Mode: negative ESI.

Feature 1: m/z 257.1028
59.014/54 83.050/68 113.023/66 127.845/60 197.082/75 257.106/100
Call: Ion formula C12H17O6-; adduct and structure open. (p = 0.94). Elutes at 1243 s. Collision energy 30.
Peaks: m/z 59.014 C2H3O2-; m/z 83.050 C5H7O-; m/z 197.082 C10H13O4-; m/z 257.106 precursor

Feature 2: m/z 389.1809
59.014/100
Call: Ion formula C18H29O9-; adduct and structure open. (p = 0.90). Elutes at 1243 s. Collision energy 30.
Peaks: m/z 59.014 C2H3O2-

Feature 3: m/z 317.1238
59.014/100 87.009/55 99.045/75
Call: Ion formula C14H21O8-; adduct and structure open. (p = 0.95). Elutes at 1243 s. Collision energy 30.
Peaks: m/z 59.014 C2H3O2-; m/z 87.009 C3H3O3-; m/z 99.045 C5H7O2-

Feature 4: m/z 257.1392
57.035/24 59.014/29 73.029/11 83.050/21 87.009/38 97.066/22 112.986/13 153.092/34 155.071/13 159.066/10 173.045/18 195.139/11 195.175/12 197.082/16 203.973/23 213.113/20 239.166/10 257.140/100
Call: Ion formula C13H21O5-; adduct and structure open. (p = 0.91). Elutes at 1244 s. Collision energy 30.
Peaks: m/z 57.035 C3H5O-; m/z 59.014 C2H3O2-; m/z 73.029 C3H5O2-; m/z 83.050 C5H7O-; m/z 87.009 C3H3O3-; m/z 97.066 C6H9O-; m/z 153.092 C9H13O2-; m/z 155.071 C8H11O3-; m/z 159.066 C7H11O4-; m/z 173.045 C7H9O5-; m/z 195.139 C12H19O2-; m/z 197.082 C10H13O4-; m/z 213.113 C11H17O4-; m/z 257.140 precursor

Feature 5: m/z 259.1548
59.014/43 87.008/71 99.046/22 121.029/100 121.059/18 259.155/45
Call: Ion formula C13H23O5-; adduct and structure open. (p = 0.96). Elutes at 1244 s. Collision energy 30.
Peaks: m/z 59.014 C2H3O2-; m/z 87.008 C3H3O3-; m/z 99.046 C5H7O2-; m/z 121.029 C7H5O2-; m/z 259.155 precursor

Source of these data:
Sample origin: Caenorhabditis elegans
Instrument: Thermo Orbitrap ID-X Tribrid
This injection: material: whole worms (day 1 adults); genotype: osm-8(dr170) ptr-23(dr180) double mutant; medium: NGM plates with OP50, 51 mM NaCl; time: day 1 adult; method: negative mode lipidomics, C18; sample source: C.Elegans tissue
Project: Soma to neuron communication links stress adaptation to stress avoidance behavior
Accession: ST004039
